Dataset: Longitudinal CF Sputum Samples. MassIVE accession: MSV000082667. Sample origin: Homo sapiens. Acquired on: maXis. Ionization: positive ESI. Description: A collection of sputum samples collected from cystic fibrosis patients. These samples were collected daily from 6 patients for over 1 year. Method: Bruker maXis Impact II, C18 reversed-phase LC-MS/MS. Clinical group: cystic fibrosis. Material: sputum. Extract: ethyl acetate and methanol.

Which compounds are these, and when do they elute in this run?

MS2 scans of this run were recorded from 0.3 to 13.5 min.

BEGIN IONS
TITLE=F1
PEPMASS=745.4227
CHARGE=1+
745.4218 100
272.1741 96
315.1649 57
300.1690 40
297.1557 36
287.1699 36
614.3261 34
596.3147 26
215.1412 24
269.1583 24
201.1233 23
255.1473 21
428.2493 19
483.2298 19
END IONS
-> Likely formula C36H56N8O9 ([M+H]+, ion C36H57N8O9+). Class: Polypeptides. Retention time: 260 s.
Peak assignments: 201.1233 = C9H17N2O3+ | 215.1412 = C13H17N3+• | 255.1473 = C14H17N5+• | 269.1583 = C11H25O7+ | 272.1741 = C16H22N3O+ | 287.1699 = C12H23N4O4+ | 300.1690 = C17H22N3O2+ | 428.2493 = C19H34N5O6+ | 483.2298 = C19H31N8O7+ | 596.3147 = C27H44N6O9+• | 614.3261 = C30H44N7O7+ | 745.4218 = precursor

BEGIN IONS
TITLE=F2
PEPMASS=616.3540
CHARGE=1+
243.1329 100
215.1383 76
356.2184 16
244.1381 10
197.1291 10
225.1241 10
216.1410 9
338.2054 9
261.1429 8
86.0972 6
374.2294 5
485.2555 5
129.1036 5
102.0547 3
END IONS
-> Likely formula C28H49N5O10 ([M+H]+, ion C28H50N5O10+). Retention time: 244 s.
Peak assignments: 86.0972 = C5H12N+ | 215.1383 = C10H19N2O3+ | 243.1329 = C11H19N2O4+ | 261.1429 = C11H21N2O5+ | 338.2054 = C17H28N3O4+ | 356.2184 = C19H32O6+•

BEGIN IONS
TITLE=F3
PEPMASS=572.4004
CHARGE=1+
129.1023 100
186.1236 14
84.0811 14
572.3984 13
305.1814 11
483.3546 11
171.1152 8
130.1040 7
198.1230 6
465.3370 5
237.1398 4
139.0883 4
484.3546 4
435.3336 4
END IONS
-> Likely formula C28H53N5O7 ([M+H]+, ion C28H54N5O7+). Class: Polypeptides. Retention time: 346 s.
Possible structures for C28H53N5O7 [M+H]+ (probability): 0.12 CCCCCCCCCCCCCC(=O)NCC(=O)NC(CCCCN)C(=O)NC(CO)C(=O)NC(C)C(=O)O (in silico) | 0.88 none of these
Peak assignments: 84.0811 = C5H10N+ | 129.1023 = C6H13N2O+ | 186.1236 = C8H16N3O2+ | 198.1230 = C9H16N3O2+ | 305.1814 = C12H25N4O5+ | 572.3984 = precursor

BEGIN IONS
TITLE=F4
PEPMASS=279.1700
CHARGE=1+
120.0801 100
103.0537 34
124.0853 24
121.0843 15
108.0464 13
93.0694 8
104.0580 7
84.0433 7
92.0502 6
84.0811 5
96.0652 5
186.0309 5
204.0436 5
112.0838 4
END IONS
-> Likely formula C15H22N2O3 ([M+H]+, ion C15H23N2O3+). Class: Carboxylic acids and derivatives. Retention time: 201 s.
Peak assignments: 84.0433 = C4H6NO+ | 84.0811 = C5H10N+ | 92.0502 = C6H6N+ | 93.0694 = C7H9+ | 103.0537 = C8H7+ | 120.0801 = C8H10N+

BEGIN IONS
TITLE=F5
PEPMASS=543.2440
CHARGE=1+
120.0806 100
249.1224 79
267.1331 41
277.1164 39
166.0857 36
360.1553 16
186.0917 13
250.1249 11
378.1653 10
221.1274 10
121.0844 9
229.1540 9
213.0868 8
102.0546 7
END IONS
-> Likely formula C27H34N4O8 ([M+H]+, ion C27H35N4O8+). Retention time: 220 s.
Possible structures for C27H34N4O8 [M+H]+ (probability): 0.16 CC(O)C(NC(=O)C(CCC(=O)O)NC(=O)C(N)Cc1ccccc1)C(=O)NC(Cc1ccccc1)C(=O)O (in silico) | 0.84 none of these
Peak assignments: 102.0546 = C4H8NO2+ | 120.0806 = C8H10N+ | 166.0857 = C9H12NO2+ | 186.0917 = C12H12NO+ | 213.0868 = C9H13N2O4+ | 221.1274 = C12H17N2O2+ | 229.1540 = C11H21N2O3+ | 249.1224 = C13H17N2O3+ | 267.1331 = C13H19N2O4+ | 360.1553 = C18H22N3O5+ | 378.1653 = C18H24N3O6+

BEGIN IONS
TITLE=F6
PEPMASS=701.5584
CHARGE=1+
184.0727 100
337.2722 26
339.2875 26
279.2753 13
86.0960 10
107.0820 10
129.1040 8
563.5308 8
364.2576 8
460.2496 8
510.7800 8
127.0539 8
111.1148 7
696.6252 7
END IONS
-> Level 3: SM 34:2;O2 | C39H77N2O6P | [M+H]+. Only the total of carbons and double bonds is known. Retention time: 353 s.
Peak assignments: 86.0960 = C5H12N+ | 107.0820 = C3H11N2O2+ | 127.0539 = C10H7+ | 337.2722 = C21H37O3+ | 339.2875 = C21H39O3+

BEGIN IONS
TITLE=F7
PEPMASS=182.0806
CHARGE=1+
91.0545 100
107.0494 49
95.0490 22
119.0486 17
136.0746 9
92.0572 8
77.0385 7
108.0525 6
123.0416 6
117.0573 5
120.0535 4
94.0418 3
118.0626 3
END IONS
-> The ion is C9H12NO3+. Retention time: 26 s.
Peak assignments: 77.0385 = C6H5+ | 91.0545 = C7H7+ | 95.0490 = C6H7O+ | 107.0494 = C7H7O+ | 119.0486 = C8H7O+ | 136.0746 = C8H10NO+

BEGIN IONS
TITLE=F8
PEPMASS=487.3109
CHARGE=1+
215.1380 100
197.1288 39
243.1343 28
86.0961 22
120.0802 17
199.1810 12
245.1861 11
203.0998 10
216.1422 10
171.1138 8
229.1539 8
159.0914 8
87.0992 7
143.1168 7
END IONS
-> Likely formula C23H42N4O7 ([M+H]+, ion C23H43N4O7+). Retention time: 244 s.
Peak assignments: 86.0961 = C5H12N+ | 120.0802 = C8H10N+ | 143.1168 = C7H15N2O+ | 159.0914 = C10H11N2+ | 197.1288 = C10H17N2O2+ | 215.1380 = C10H19N2O3+ | 229.1539 = C11H21N2O3+ | 245.1861 = C12H25N2O3+

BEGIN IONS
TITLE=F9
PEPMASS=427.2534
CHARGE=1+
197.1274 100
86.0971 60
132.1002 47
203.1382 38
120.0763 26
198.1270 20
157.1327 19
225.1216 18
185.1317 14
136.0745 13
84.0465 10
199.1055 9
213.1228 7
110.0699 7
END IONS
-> Likely formula C20H34N4O6 ([M+H]+, ion C20H35N4O6+). Class: Polypeptides. Retention time: 241 s.
Peak assignments: 86.0971 = C5H12N+ | 120.0763 = C3H10N3O2+ | 136.0745 = C8H10NO+ | 157.1327 = C8H17N2O+ | 185.1317 = C14H17+ | 197.1274 = C10H17N2O2+ | 198.1270 = C14H16N+ | 203.1382 = C9H19N2O3+ | 213.1228 = C10H17N2O3+

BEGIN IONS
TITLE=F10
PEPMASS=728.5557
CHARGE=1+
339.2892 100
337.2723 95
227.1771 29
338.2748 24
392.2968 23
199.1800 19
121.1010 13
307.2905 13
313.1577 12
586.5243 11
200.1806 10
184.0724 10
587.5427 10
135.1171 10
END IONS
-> The ion is C41H79NO7P+. Retention time: 381 s.
Peak assignments: 121.1010 = C9H13+ | 135.1171 = C10H15+ | 337.2723 = C21H37O3+ | 339.2892 = C21H39O3+

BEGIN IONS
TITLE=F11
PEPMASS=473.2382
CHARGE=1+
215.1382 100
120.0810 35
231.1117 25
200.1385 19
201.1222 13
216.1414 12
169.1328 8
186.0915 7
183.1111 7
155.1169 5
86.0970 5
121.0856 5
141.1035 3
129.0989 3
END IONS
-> Likely formula C24H32N4O6 ([M+H]+, ion C24H33N4O6+). Retention time: 242 s.
Possible structures (probability): 0.17 CC(C)C(NC(=O)C1CCCN1C(=O)C(Cc1ccccc1)NC(=O)C1CCC(=O)N1)C(=O)O as [M+H]+ (in silico) | 0.03 CC(C)C(NC(=O)C1CCCN1C(=O)C(Cc1ccccc1)NC(=O)C(N)CCC(=O)O)C(=O)O as [M+H-H2O]+ (in silico) | 0.80 none of these
Peak assignments: 86.0970 = C5H12N+ | 120.0810 = C8H10N+ | 155.1169 = C8H15N2O+ | 169.1328 = C9H17N2O+ | 186.0915 = C12H12NO+ | 200.1385 = C9H18N3O2+ | 201.1222 = C9H17N2O3+ | 215.1382 = C10H19N2O3+ | 231.1117 = C13H15N2O2+

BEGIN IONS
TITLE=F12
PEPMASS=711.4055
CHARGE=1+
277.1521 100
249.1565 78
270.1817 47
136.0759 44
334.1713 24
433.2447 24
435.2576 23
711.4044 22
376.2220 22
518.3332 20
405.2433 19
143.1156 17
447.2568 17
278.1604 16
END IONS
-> Likely formula C37H54N6O8 ([M+H]+, ion C37H55N6O8+). Class: Carboxylic acids and derivatives. Retention time: 277 s.
Peak assignments: 136.0759 = C8H10NO+ | 278.1604 = C13H20N5O2+ | 334.1713 = C12H24N5O6+ | 376.2220 = C20H30N3O4+ | 405.2433 = C16H33N6O6+ | 435.2576 = C22H35N4O5+ | 447.2568 = C20H37N3O8+• | 518.3332 = C27H44N5O5+ | 711.4044 = precursor

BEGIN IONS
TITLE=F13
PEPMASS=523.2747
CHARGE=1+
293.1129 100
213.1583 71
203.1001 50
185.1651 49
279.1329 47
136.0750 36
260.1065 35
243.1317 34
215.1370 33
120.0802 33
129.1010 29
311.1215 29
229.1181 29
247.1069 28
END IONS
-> Likely formula C25H38N4O8 ([M+H]+, ion C25H39N4O8+). Class: Polypeptides. Retention time: 197 s.
Peak assignments: 120.0802 = C8H10N+ | 129.1010 = C6H13N2O+ | 136.0750 = C8H10NO+ | 185.1651 = C10H21N2O+ | 213.1583 = C11H21N2O2+ | 229.1181 = C10H17N2O4+ | 247.1069 = C13H15N2O3+ | 260.1065 = C18H14NO+ | 279.1329 = C14H19N2O4+ | 293.1129 = C14H17N2O5+

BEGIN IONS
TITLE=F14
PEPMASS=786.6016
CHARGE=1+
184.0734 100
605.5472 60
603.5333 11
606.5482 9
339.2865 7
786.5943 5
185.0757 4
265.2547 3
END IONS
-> PC 36:2, C44H84NO8P, [M+H]+; phosphatidylcholine by its class-specific fragments. Only the total of carbons and double bonds is known. Retention time: 380 s.
Peak assignments: 603.5333 = C39H71O4+ | 605.5472 = C39H73O4+ | 786.5943 = precursor

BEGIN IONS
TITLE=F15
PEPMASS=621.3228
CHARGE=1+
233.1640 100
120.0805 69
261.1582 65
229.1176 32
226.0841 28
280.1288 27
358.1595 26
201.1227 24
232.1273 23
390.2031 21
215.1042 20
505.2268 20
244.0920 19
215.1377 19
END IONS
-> Likely formula C29H44N6O9 ([M+H]+, ion C29H45N6O9+). Class: Carboxylic acids and derivatives. Retention time: 216 s.
Possible structures for C29H44N6O9 [M+H]+ (probability): 0.06 CCC(C)C(NC(=O)C(N)Cc1ccccc1)C(=O)NC(CCC(=O)O)C(=O)NC(CC(N)=O)C(=O)NC(C(=O)O)C(C)C (in silico) | 0.05 CC(C)CC(NC(=O)C(N)Cc1ccccc1)C(=O)NC(CCC(=O)O)C(=O)NC(CC(N)=O)C(=O)NC(C(=O)O)C(C)C (in silico) | 0.89 none of these
Peak assignments: 120.0805 = C8H10N+ | 201.1227 = C9H17N2O3+ | 215.1042 = C10H11N6+ | 215.1377 = C10H19N2O3+ | 226.0841 = C12H10N4O+• | 229.1176 = C10H17N2O4+ | 233.1640 = C14H21N2O+ | 244.0920 = C9H14N3O5+ | 261.1582 = C15H21N2O2+ | 280.1288 = C13H18N3O4+ | 358.1595 = C15H24N3O7+ | 390.2031 = C22H30O6+• | 505.2268 = C24H33N4O8+

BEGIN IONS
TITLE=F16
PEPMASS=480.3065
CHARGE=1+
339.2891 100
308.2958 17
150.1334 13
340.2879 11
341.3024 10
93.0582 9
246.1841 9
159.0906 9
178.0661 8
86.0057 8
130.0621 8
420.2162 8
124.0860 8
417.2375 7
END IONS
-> LPE 18:1, C23H46NO7P, [M+H]+; lysophosphatidylethanolamine by its class-specific fragments. Retention time: 309 s.
Peak assignments: 246.1841 = C16H24NO+ | 339.2891 = C21H39O3+ | 417.2375 = C21H38O6P+

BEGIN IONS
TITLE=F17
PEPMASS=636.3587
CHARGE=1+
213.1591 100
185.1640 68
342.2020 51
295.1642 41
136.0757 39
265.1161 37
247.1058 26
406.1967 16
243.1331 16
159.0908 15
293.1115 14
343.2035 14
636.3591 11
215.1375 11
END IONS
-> Likely formula C31H49N5O9 ([M+H]+, ion C31H50N5O9+). Retention time: 235 s.
Peak assignments: 136.0757 = C8H10NO+ | 159.0908 = C10H11N2+ | 185.1640 = C10H21N2O+ | 213.1591 = C11H21N2O2+ | 215.1375 = C10H19N2O3+ | 243.1331 = C11H19N2O4+ | 247.1058 = C11H13N5O2+• | 265.1161 = C11H15N5O3+• | 293.1115 = C14H17N2O5+ | 295.1642 = C15H23N2O4+ | 342.2020 = C16H28N3O5+ | 406.1967 = C20H28N3O6+ | 636.3591 = precursor

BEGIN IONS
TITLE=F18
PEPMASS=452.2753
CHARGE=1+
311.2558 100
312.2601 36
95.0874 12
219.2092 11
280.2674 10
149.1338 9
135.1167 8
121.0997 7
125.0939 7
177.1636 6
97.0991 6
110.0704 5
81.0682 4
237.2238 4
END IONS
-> Level 3: LPE 16:1 | C21H42NO7P | [M+H]+. Retention time: 372 s.
Peak assignments: 135.1167 = C10H15+ | 177.1636 = C13H21+ | 219.2092 = C16H27+

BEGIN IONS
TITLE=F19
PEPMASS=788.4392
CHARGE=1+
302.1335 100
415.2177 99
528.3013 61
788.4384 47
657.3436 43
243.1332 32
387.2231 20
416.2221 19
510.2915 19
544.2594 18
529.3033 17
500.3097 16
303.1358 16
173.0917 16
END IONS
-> Likely formula C35H61N7O13 ([M+H]+, ion C35H62N7O13+). Class: Carboxylic acids and derivatives. Retention time: 248 s.
Peak assignments: 173.0917 = C7H13N2O3+ | 243.1332 = C11H19N2O4+ | 302.1335 = C12H20N3O6+ | 387.2231 = C17H31N4O6+ | 500.3097 = C28H42N3O5+ | 510.2915 = C24H40N5O7+ | 544.2594 = C23H38N5O10+ | 657.3436 = C29H49N6O11+ | 788.4384 = precursor

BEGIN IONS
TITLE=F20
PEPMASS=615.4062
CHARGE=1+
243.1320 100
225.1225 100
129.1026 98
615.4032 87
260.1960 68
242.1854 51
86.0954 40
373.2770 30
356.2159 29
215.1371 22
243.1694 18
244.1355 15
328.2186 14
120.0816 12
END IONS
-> Likely formula C29H54N6O8 ([M+H]+, ion C29H55N6O8+). Class: Carboxylic acids and derivatives. Retention time: 250 s.
Peak assignments: 86.0954 = C5H12N+ | 129.1026 = C6H13N2O+ | 225.1225 = C11H17N2O3+ | 242.1854 = C12H24N3O2+ | 243.1320 = C9H17N5O3+• | 243.1694 = C12H23N2O3+ | 260.1960 = C12H26N3O3+ | 328.2186 = C11H30N5O6+ | 615.4032 = precursor

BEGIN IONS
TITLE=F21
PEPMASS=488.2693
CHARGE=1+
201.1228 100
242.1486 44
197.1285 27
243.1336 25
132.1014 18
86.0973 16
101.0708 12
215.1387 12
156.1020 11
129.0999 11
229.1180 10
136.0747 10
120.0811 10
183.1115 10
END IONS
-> The ion is C21H38N5O8+. Retention time: 211 s.
Peak assignments: 101.0708 = C4H9N2O+ | 120.0811 = C8H10N+ | 132.1014 = C6H14NO2+ | 136.0747 = C8H10NO+ | 156.1020 = C8H14NO2+ | 183.1115 = C9H15N2O2+ | 197.1285 = C10H17N2O2+ | 201.1228 = C9H17N2O3+ | 215.1387 = C10H19N2O3+ | 229.1180 = C10H17N2O4+ | 242.1486 = C11H20N3O3+ | 243.1336 = C11H19N2O4+

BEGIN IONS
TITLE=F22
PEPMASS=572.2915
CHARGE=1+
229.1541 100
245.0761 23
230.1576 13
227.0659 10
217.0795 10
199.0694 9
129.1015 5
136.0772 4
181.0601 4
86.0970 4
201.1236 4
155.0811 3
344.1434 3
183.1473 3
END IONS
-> Likely formula C25H41N5O10 ([M+H]+, ion C25H42N5O10+). Retention time: 199 s.
Peak assignments: 129.1015 = C6H13N2O+ | 227.0659 = C9H11N2O5+ | 229.1541 = C11H21N2O3+ | 245.0761 = C9H13N2O6+

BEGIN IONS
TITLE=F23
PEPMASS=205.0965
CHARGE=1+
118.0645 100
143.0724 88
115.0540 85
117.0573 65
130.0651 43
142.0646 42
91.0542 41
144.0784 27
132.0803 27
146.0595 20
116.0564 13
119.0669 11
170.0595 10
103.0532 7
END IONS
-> [M+H]+ of Tryptophan (C11H12N2O2); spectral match. NC(Cc1c[nH]c2ccccc12)C(=O)O. Retention time: 34 s.
Peak assignments: 91.0542 = C7H7+ | 103.0532 = C8H7+ | 115.0540 = C9H7+ | 117.0573 = C8H7N+• | 118.0645 = C8H8N+ from *c1c[nH]c2ccccc12 | 130.0651 = C9H8N+ indolylmethyl (quinolinium) | 132.0803 = C9H10N+ from *Cc1c[nH]c2ccccc12 | 142.0646 = C10H8N+ | 143.0724 = C10H9N+• | 146.0595 = C9H8NO+ | 170.0595 = C11H8NO+

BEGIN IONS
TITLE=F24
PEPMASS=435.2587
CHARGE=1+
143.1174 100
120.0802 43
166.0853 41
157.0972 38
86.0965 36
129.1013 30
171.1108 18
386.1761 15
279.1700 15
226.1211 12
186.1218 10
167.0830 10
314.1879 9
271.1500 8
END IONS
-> Likely formula C22H34N4O5 ([M+H]+, ion C22H35N4O5+). Class: Polypeptides. Retention time: 240 s.
Peak assignments: 86.0965 = C5H12N+ | 120.0802 = C8H10N+ | 129.1013 = C6H13N2O+ | 143.1174 = C7H15N2O+ | 157.0972 = C7H13N2O2+ | 166.0853 = C9H12NO2+ | 226.1211 = C15H16NO+ | 279.1700 = C15H23N2O3+

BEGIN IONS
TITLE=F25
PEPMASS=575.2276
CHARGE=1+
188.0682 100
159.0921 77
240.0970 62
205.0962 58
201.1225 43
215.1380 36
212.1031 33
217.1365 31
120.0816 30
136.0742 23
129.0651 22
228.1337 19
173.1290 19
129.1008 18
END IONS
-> Likely formula C26H34N6O7S ([M+H]+, ion C26H35N6O7S+). Class: Polypeptides. Retention time: 237 s.
Possible structures for C26H34N6O7S [M+H]+ (probability): 0.22 CSCCC(NC(=O)C(CCC(N)=O)NC(=O)C1CCC(=O)N1)C(=O)NC(Cc1c[nH]c2ccccc12)C(=O)O (in silico) | 0.78 none of these
Peak assignments: 129.0651 = C5H9N2O2+ | 136.0742 = C6H8N4+• | 159.0921 = C10H11N2+ | 201.1225 = C9H17N2O3+ | 205.0962 = C11H13N2O2+ | 212.1031 = C9H14N3O3+ | 215.1380 = C10H19N2O3+ | 217.1365 = C10H21N2OS+ | 228.1337 = C10H18N3O3+ | 240.0970 = C10H14N3O4+

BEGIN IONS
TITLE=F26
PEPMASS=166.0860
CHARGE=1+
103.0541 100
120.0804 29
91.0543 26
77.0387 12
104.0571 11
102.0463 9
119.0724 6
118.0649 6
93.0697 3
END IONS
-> C9H11NO2, [M+H]+: Phenylalanine or an isomer (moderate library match). NC(Cc1ccccc1)C(=O)O. Belongs to Organic acids and derivatives > Carboxylic acids and derivatives. Retention time: 30 s.
Peak assignments: 77.0387 = C6H5+ | 91.0543 = C7H7+ | 93.0697 = C7H9+ | 103.0541 = C8H7+ | 118.0649 = C8H8N+ | 120.0804 = C8H10N+

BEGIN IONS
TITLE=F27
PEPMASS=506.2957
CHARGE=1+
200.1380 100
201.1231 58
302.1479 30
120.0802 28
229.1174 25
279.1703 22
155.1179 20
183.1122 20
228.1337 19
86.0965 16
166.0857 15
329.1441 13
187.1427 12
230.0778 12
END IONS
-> Likely formula C25H39N5O6 ([M+H]+, ion C25H40N5O6+). Retention time: 254 s.
Peak assignments: 86.0965 = C5H12N+ | 120.0802 = C8H10N+ | 155.1179 = C8H15N2O+ | 166.0857 = C9H12NO2+ | 183.1122 = C9H15N2O2+ | 200.1380 = C9H18N3O2+ | 201.1231 = C9H17N2O3+ | 228.1337 = C10H18N3O3+ | 229.1174 = C10H17N2O4+ | 230.0778 = C10H14O6+• | 279.1703 = C15H23N2O3+ | 329.1441 = C13H21N4O6+

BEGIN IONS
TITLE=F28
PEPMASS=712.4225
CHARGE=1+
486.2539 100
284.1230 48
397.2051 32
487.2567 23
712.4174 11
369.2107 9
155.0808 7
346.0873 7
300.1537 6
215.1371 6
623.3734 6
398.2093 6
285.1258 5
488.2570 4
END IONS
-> Likely formula C33H57N7O10 ([M+H]+, ion C33H58N7O10+). Retention time: 222 s.
Peak assignments: 155.0808 = C7H11N2O2+ | 284.1230 = C12H18N3O5+ | 300.1537 = C13H22N3O5+ | 369.2107 = C16H33O9+ | 397.2051 = C17H33O10+ | 486.2539 = C21H36N5O8+ | 623.3734 = C30H51N6O8+ | 712.4174 = precursor
